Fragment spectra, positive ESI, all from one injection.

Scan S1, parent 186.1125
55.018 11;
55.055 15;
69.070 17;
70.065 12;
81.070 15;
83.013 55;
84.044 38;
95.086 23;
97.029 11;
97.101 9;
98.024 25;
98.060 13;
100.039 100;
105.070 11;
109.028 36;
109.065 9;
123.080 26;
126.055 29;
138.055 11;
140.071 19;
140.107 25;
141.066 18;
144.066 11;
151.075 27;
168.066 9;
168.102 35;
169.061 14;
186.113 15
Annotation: The ion is C9H16NO3+. RT = 46 s.
Peaks: 55.018 C3H3O+ (loss of C6H13NO2); 55.055 C4H7+ (loss of C5H9NO3); 69.070 C5H9+ (loss of C4H7NO3); 70.065 C4H8N+ (loss of C5H8O3); 81.070 C6H9+ (loss of C3H7NO3); 83.013 C4H3O2+ (loss of C5H13NO); 84.044 C4H6NO+ (loss of C5H10O2); 95.086 C7H11+ (loss of C2H5NO3); 97.029 C5H5O2+ (loss of C4H11NO); 97.101 C7H13+ (loss of C2H3NO3); 98.024 C4H4NO2+ (loss of C5H12O); 98.060 C5H8NO+ (loss of C4H8O2); 100.039 C4H6NO2+ (loss of C5H10O); 105.070 C8H9+ (loss of CH7NO3); 109.028 C6H5O2+ (loss of C3H11NO); 109.065 C7H9O+ (loss of C2H7NO2); 123.080 C8H11O+ (loss of CH5NO2); 126.055 C6H8NO2+ (loss of C3H8O); 138.055 C7H8NO2+ (loss of C2H8O); 140.071 C7H10NO2+ (loss of C2H6O); 140.107 C8H14NO+ (loss of CH2O2); 144.066 C6H10NO3+ (loss of C3H6); 151.075 C9H11O2+ (loss of H2O + NH3); 168.102 C9H14NO2+ (loss of H2O); 186.113 precursor

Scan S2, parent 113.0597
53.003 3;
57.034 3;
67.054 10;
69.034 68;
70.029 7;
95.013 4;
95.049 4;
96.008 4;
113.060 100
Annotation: The ion is C6H9O2+. RT = 41 s.
Peaks: 53.003 C3HO+ (loss of C3H8O); 57.034 C3H5O+ (loss of C3H4O); 67.054 C5H7+ (loss of CH2O2); 69.034 C4H5O+ (loss of C2H4O); 95.049 C6H7O+ (loss of H2O); 113.060 precursor

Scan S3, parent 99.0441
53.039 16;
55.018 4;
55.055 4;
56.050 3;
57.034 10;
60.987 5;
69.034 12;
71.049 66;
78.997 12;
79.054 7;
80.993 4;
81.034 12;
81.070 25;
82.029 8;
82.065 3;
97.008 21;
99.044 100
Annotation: The ion is C5H7O2+. RT = 43 s.
Peaks: 53.039 C4H5+ (loss of CH2O2); 55.018 C3H3O+ (loss of C2H4O); 55.055 C4H7+ (loss of CO2); 57.034 C3H5O+ (loss of C2H2O); 69.034 C4H5O+ (loss of CH2O); 71.049 C4H7O+ (loss of CO); 81.034 C5H5O+ (loss of H2O); 99.044 precursor
Structure candidates for C5H6O2 [M+H]+, most likely first: Furfuryl alcohol, OCc1ccco1: 0.08; 2-oxopent-3-enal, CC=CC(=O)C=O: 0.06; 2H-pyran-5-one, O=C1C=CCOC1: 0.03; not listed: 0.83

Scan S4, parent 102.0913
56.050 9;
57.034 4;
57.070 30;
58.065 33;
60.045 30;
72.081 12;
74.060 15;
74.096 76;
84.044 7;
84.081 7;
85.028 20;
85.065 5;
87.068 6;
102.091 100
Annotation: The ion is C5H12NO+. RT = 36 s.
Peaks: 56.050 C3H6N+ (loss of C2H6O); 57.034 C3H5O+ (loss of C2H7N); 57.070 C4H9+ (loss of CH3NO); 58.065 C3H8N+ (loss of C2H4O); 60.045 C2H6NO+ (loss of C3H6); 72.081 C4H10N+ (loss of CH2O); 74.060 C3H8NO+ (loss of C2H4); 74.096 C4H12N+ (loss of CO); 84.081 C5H10N+ (loss of H2O); 85.065 C5H9O+ (loss of NH3); 102.091 precursor

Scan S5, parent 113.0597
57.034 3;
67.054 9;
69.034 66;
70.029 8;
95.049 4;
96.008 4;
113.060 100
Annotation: The ion is C6H9O2+. RT = 30 s.
Peaks: 57.034 C3H5O+ (loss of C3H4O); 67.054 C5H7+ (loss of CH2O2); 69.034 C4H5O+ (loss of C2H4O); 95.049 C6H7O+ (loss of H2O); 113.060 precursor

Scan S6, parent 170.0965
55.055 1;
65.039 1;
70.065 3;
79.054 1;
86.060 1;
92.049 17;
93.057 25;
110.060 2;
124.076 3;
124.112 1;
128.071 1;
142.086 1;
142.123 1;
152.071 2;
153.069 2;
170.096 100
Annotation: The ion is C12H12N+. Likely class: Benzene and substituted derivatives. RT = 31 s.
Peaks: 55.055 C4H7+ (loss of C8H5N); 65.039 C5H5+ (loss of C7H7N); 70.065 C4H8N+ (loss of C8H4); 79.054 C6H7+ (loss of C6H5N); 92.049 C6H6N+ (loss of C6H6); 93.057 C6H7N+•; 153.069 C12H9+ (loss of NH3); 170.096 precursor

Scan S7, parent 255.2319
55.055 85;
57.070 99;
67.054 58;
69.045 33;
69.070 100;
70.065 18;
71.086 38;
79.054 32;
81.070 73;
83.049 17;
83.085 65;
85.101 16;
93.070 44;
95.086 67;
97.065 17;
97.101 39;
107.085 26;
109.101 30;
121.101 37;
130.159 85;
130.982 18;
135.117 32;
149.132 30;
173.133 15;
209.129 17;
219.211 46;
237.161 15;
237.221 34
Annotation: Lipid FA 16:1 (C16H30O2, [M+H]+), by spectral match. The chain is known only by its carbons and double bonds. Belongs to fatty acid. RT = 31 s.
Peaks: 55.055 C4H7+; 57.070 C4H9+ (loss of C12H22O2); 67.054 C5H7+ (loss of C11H24O2); 69.070 C5H9+ (loss of C11H22O2); 71.086 C5H11+ (loss of C11H20O2); 79.054 C6H7+ (loss of C10H24O2); 81.070 C6H9+ (loss of C10H22O2); 83.049 C5H7O+ (loss of C11H24O); 83.085 C6H11+ (loss of C10H20O2); 85.101 C6H13+ (loss of C10H18O2); 93.070 C7H9+ (loss of C9H22O2); 95.086 C7H11+ (loss of C9H20O2); 97.065 C6H9O+ (loss of C10H22O); 97.101 C7H13+ (loss of C9H18O2); 107.085 C8H11+ (loss of C8H20O2); 109.101 C8H13+ (loss of C8H18O2); 121.101 C9H13+ (loss of C7H18O2); 135.117 C10H15+ (loss of C6H16O2)

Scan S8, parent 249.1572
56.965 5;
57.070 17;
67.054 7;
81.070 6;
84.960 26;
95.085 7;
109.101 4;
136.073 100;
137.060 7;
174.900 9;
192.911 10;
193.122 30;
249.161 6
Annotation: The ion is C12H22N2NaO2+. RT = 41 s.
Peaks: 57.070 C4H9+ (loss of C8H13N2NaO2); 67.054 C5H7+ (loss of C7H15N2NaO2); 81.070 C6H9+ (loss of C6H13N2NaO2); 95.085 C7H11+ (loss of C5H11N2NaO2); 109.101 C8H13+ (loss of C4H9N2NaO2); 136.073 C6H11NNaO+ (loss of C6H11NO); 137.060 C8H9O2+ (loss of C4H13N2Na); 193.122 C12H17O2+ (loss of H5N2Na)

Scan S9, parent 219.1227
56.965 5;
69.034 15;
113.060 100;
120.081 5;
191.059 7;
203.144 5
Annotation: C10H19O5+; most likely C10H18O5 as [M+H]+. No structure assigned. RT = 39 s.
Peaks: 69.034 C4H5O+ (loss of C6H14O4); 113.060 C6H9O2+ (loss of C4H10O3)

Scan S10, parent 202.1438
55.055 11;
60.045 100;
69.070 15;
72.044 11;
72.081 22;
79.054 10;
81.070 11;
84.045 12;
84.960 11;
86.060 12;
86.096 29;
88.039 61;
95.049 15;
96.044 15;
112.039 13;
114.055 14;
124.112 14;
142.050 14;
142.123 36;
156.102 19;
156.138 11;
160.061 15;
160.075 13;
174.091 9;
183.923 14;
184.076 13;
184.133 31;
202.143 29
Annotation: The ion is C10H20NO3+. RT = 40 s.
Peaks: 55.055 C4H7+ (loss of C6H13NO3); 60.045 C2H6NO+ (loss of C8H14O2); 69.070 C5H9+ (loss of C5H11NO3); 72.044 C3H6NO+ (loss of C7H14O2); 72.081 C4H10N+ (loss of C6H10O3); 79.054 C6H7+ (loss of C4H13NO3); 81.070 C6H9+ (loss of C4H11NO3); 84.045 C4H6NO+ (loss of C6H14O2); 86.060 C4H8NO+ (loss of C6H12O2); 86.096 C5H12N+ (loss of C5H8O3); 88.039 C3H6NO2+ (loss of C7H14O); 95.049 C6H7O+ (loss of C4H13NO2); 96.044 C5H6NO+ (loss of C5H14O2); 114.055 C5H8NO2+ (loss of C5H12O); 124.112 C8H14N+ (loss of C2H6O3); 142.123 C8H16NO+ (loss of C2H4O2); 156.102 C8H14NO2+ (loss of C2H6O); 156.138 C9H18NO+ (loss of CH2O2); 184.133 C10H18NO2+ (loss of H2O); 202.143 precursor

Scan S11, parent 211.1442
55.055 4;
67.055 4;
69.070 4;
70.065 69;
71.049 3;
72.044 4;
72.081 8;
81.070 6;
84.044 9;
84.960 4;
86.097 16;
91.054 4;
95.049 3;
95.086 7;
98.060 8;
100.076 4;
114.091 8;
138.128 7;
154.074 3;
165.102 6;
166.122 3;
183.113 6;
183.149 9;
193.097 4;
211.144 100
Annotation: The ion is C11H19N2O2+. RT = 44 s.
Peaks: 55.055 C4H7+ (loss of C7H12N2O2); 67.055 C5H7+ (loss of C6H12N2O2); 69.070 C5H9+ (loss of C6H10N2O2); 70.065 C4H8N+ (loss of C7H11NO2); 71.049 C4H7O+ (loss of C7H12N2O); 72.044 C3H6NO+ (loss of C8H13NO); 72.081 C4H10N+ (loss of C7H9NO2); 81.070 C6H9+ (loss of C5H10N2O2); 84.044 C4H6NO+ (loss of C7H13NO); 86.097 C5H12N+ (loss of C6H7NO2); 91.054 C7H7+ (loss of C4H12N2O2); 95.049 C6H7O+ (loss of C5H12N2O); 95.086 C7H11+ (loss of C4H8N2O2); 98.060 C5H8NO+ (loss of C6H11NO); 100.076 C5H10NO+ (loss of C6H9NO); 114.091 C6H12NO+ (loss of C5H7NO); 138.128 C9H16N+ (loss of C2H3NO2); 165.102 C9H13N2O+ (loss of C2H6O); 166.122 C10H16NO+ (loss of CH3NO); 183.113 C9H15N2O2+ (loss of C2H4); 183.149 C10H19N2O+ (loss of CO); 211.144 precursor

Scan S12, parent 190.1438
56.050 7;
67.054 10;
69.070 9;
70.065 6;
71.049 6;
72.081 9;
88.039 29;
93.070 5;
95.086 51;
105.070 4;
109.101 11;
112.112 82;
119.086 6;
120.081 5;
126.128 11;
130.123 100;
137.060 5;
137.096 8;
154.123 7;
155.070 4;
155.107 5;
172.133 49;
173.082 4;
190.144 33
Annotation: The ion is C9H20NO3+. Likely class: Carboxylic acids and derivatives. RT = 39 s.
Peaks: 56.050 C3H6N+ (loss of C6H14O3); 67.054 C5H7+ (loss of C4H13NO3); 69.070 C5H9+ (loss of C4H11NO3); 70.065 C4H8N+ (loss of C5H12O3); 71.049 C4H7O+ (loss of C5H13NO2); 72.081 C4H10N+ (loss of C5H10O3); 88.039 C3H6NO2+ (loss of C6H14O); 93.070 C7H9+ (loss of C2H11NO3); 95.086 C7H11+ (loss of C2H9NO3); 105.070 C8H9+ (loss of CH11NO3); 109.101 C8H13+ (loss of CH7NO3); 112.112 C7H14N+ (loss of C2H6O3); 119.086 C9H11+ (loss of H9NO3); 120.081 C8H10N+ (loss of CH10O3); 126.128 C8H16N+ (loss of CH2O2 + H2O); 130.123 C7H16NO+ (loss of C2H4O2); 137.096 C9H13O+ (loss of 2 H2O + NH3); 154.123 C9H16NO+ (loss of 2 H2O); 155.107 C9H15O2+ (loss of H2O + NH3); 172.133 C9H18NO2+ (loss of H2O); 190.144 precursor

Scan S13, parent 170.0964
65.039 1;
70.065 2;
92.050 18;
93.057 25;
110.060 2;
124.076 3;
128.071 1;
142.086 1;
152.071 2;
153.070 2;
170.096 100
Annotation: The ion is C12H12N+. RT = 43 s.
Peaks: 65.039 C5H5+ (loss of C7H7N); 70.065 C4H8N+ (loss of C8H4); 92.050 C6H6N+ (loss of C6H6); 93.057 C6H7N+•; 153.070 C12H9+ (loss of NH3); 170.096 precursor

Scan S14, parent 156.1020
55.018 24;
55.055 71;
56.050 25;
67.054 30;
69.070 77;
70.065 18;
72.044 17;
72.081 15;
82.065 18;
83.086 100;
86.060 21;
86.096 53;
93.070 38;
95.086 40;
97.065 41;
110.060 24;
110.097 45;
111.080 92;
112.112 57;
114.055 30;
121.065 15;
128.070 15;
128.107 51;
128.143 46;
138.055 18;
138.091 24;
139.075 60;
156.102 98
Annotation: The ion is C8H14NO2+. RT = 45 s.
Peaks: 55.018 C3H3O+ (loss of C5H11NO); 55.055 C4H7+ (loss of C4H7NO2); 56.050 C3H6N+ (loss of C5H8O2); 67.054 C5H7+ (loss of C3H7NO2); 69.070 C5H9+ (loss of C3H5NO2); 70.065 C4H8N+ (loss of C4H6O2); 72.044 C3H6NO+ (loss of C5H8O); 72.081 C4H10N+ (loss of C4H4O2); 82.065 C5H8N+ (loss of C3H6O2); 83.086 C6H11+ (loss of C2H3NO2); 86.060 C4H8NO+ (loss of C4H6O); 86.096 C5H12N+ (loss of C3H2O2); 93.070 C7H9+ (loss of CH5NO2); 95.086 C7H11+ (loss of CH3NO2); 97.065 C6H9O+ (loss of C2H5NO); 110.060 C6H8NO+ (loss of C2H6O); 110.097 C7H12N+ (loss of CH2O2); 111.080 C7H11O+ (loss of CH3NO); 112.112 C7H14N+ (loss of CO2); 114.055 C5H8NO2+ (loss of C3H6); 121.065 C8H9O+ (loss of H2O + NH3); 128.070 C6H10NO2+ (loss of C2H4); 128.107 C7H14NO+ (loss of CO); 138.091 C8H12NO+ (loss of H2O); 139.075 C8H11O2+ (loss of NH3); 156.102 precursor

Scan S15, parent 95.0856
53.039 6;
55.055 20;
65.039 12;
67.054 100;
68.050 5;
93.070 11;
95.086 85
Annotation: The ion is C7H11+. Co-elutes with S14, which gives this ion as a fragment: possibly formed in the source. RT = 46 s.
Peaks: 53.039 C4H5+ (loss of C3H6); 55.055 C4H7+ (loss of C3H4); 65.039 C5H5+ (loss of C2H6); 67.054 C5H7+ (loss of C2H4); 95.086 precursor

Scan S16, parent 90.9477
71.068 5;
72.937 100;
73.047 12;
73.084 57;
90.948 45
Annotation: Not annotated. RT = 42 s

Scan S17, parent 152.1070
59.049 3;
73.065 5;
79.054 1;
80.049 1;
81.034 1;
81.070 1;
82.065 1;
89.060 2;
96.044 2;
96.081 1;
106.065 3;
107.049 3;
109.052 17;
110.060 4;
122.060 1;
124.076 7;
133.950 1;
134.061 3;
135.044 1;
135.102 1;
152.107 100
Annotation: C9H14NO+; most likely C9H13NO as [M+H]+. No structure assigned. RT = 43 s.
Peaks: 59.049 C3H7O+ (loss of C6H7N); 73.065 C4H9O+ (loss of C5H5N); 79.054 C6H7+ (loss of C3H7NO); 80.049 C5H6N+ (loss of C4H8O); 81.034 C5H5O+ (loss of C4H9N); 81.070 C6H9+ (loss of C3H5NO); 82.065 C5H8N+ (loss of C4H6O); 96.044 C5H6NO+ (loss of C4H8); 96.081 C6H10N+ (loss of C3H4O); 106.065 C7H8N+ (loss of C2H6O); 107.049 C7H7O+ (loss of C2H7N); 109.052 C6H7NO+•; 110.060 C6H8NO+ (loss of C3H6); 122.060 C7H8NO+ (loss of C2H6); 124.076 C7H10NO+ (loss of C2H4); 152.107 precursor

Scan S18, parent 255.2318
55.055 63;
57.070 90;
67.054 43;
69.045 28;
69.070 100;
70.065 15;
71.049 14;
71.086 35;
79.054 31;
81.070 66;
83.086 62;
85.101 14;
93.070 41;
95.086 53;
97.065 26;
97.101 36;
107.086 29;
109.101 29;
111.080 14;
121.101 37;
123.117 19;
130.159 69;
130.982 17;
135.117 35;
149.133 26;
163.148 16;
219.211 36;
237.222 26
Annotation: C16H30O2, seen as [M+H]+: FA 16:1. Class: fatty acid. RT = 42 s.
Peaks: 55.055 C4H7+; 57.070 C4H9+ (loss of C12H22O2); 67.054 C5H7+ (loss of C11H24O2); 69.070 C5H9+ (loss of C11H22O2); 71.049 C4H7O+ (loss of C12H24O); 71.086 C5H11+ (loss of C11H20O2); 79.054 C6H7+ (loss of C10H24O2); 81.070 C6H9+ (loss of C10H22O2); 83.086 C6H11+ (loss of C10H20O2); 85.101 C6H13+ (loss of C10H18O2); 93.070 C7H9+ (loss of C9H22O2); 95.086 C7H11+ (loss of C9H20O2); 97.065 C6H9O+ (loss of C10H22O); 97.101 C7H13+ (loss of C9H18O2); 107.086 C8H11+ (loss of C8H20O2); 109.101 C8H13+ (loss of C8H18O2); 111.080 C7H11O+ (loss of C9H20O); 121.101 C9H13+ (loss of C7H18O2); 123.117 C9H15+ (loss of C7H16O2); 135.117 C10H15+ (loss of C6H16O2); 237.222 C16H29O+ (loss of H2O)

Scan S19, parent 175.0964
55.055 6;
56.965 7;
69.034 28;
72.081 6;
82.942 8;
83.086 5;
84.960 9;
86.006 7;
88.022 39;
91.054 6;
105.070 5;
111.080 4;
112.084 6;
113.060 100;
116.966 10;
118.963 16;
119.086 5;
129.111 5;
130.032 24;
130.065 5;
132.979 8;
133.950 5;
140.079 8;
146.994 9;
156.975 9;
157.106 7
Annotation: C8H15O4+; most likely C8H14O4 as [M+H]+. No structure assigned. RT = 41 s.
Peaks: 55.055 C4H7+ (loss of C4H8O4); 69.034 C4H5O+ (loss of C4H10O3); 83.086 C6H11+ (loss of C2H4O4); 91.054 C7H7+ (loss of CH8O4); 111.080 C7H11O+ (loss of CH2O2 + H2O); 113.060 C6H9O2+ (loss of C2H6O2)
Structure candidates for C8H14O4 [M+H]+, most likely first: 2-(2-hydroxyethoxy)ethyl 2-methylprop-2-enoate, C=C(C)C(=O)OCCOCCO: 0.07; 2-(2-hydroxyethoxy)ethyl (E)-but-2-enoate, CC=CC(=O)OCCOCCO: 0.03; not listed: 0.90

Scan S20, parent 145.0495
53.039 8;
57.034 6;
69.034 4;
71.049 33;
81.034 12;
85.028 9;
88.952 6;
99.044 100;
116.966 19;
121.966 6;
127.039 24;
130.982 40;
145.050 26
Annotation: The ion is C6H9O4+. RT = 40 s.
Peaks: 53.039 C4H5+ (loss of C2H4O4); 57.034 C3H5O+ (loss of C3H4O3); 69.034 C4H5O+ (loss of C2H4O3); 71.049 C4H7O+ (loss of C2H2O3); 81.034 C5H5O+ (loss of CH2O2 + H2O); 85.028 C4H5O2+ (loss of C2H4O2); 99.044 C5H7O2+ (loss of CH2O2); 127.039 C6H7O3+ (loss of H2O); 145.050 precursor

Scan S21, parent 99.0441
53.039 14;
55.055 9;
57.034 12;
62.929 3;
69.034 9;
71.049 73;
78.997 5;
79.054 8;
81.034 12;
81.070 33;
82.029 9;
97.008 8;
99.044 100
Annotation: The ion is C5H7O2+. RT = 30 s.
Peaks: 53.039 C4H5+ (loss of CH2O2); 55.055 C4H7+ (loss of CO2); 57.034 C3H5O+ (loss of C2H2O); 69.034 C4H5O+ (loss of CH2O); 71.049 C4H7O+ (loss of CO); 81.034 C5H5O+ (loss of H2O); 99.044 precursor
Structure candidates, most likely first: Levulinic acid, CC(=O)CCC(=O)O as [M+H-H2O]+: 0.30; 2-methylbut-2-enedial, CC(C=O)=CC=O as [M+H]+: 0.05; alpha-Angelica lactone, CC1=CCC(=O)O1 as [M+H]+: 0.03; not listed: 0.62

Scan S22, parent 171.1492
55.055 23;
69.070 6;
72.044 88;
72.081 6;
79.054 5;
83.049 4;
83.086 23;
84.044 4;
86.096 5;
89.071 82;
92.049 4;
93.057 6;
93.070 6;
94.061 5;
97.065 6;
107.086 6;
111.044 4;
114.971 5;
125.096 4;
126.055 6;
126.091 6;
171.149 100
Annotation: C9H19N2O+; most likely C9H18N2O as [M+H]+. No structure assigned. RT = 49 s.
Peaks: 55.055 C4H7+ (loss of C5H12N2O); 69.070 C5H9+ (loss of C4H10N2O); 72.044 C3H6NO+ (loss of C6H13N); 72.081 C4H10N+ (loss of C5H9NO); 79.054 C6H7+ (loss of C3H12N2O); 83.049 C5H7O+ (loss of C4H12N2); 83.086 C6H11+ (loss of C3H8N2O); 84.044 C4H6NO+ (loss of C5H13N); 86.096 C5H12N+ (loss of C4H7NO); 89.071 C3H9N2O+ (loss of C6H10); 92.049 C6H6N+ (loss of C3H13NO); 93.070 C7H9+ (loss of C2H10N2O); 97.065 C6H9O+ (loss of C3H10N2); 107.086 C8H11+ (loss of CH8N2O); 125.096 C8H13O+ (loss of CH6N2); 126.091 C7H12NO+ (loss of C2H7N); 171.149 precursor
Structure candidates for C9H18N2O [M+H]+, most likely first: 3-Cyclohexyl-1,1-dimethylurea, CN(C)C(=O)NC1CCCCC1: 0.23; not listed: 0.77

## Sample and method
Mass spectrometer: Q Exactive
Method: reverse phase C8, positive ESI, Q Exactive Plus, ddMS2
Run type: blank
Study: Mice GIMap Large-Intestine Positive
Repository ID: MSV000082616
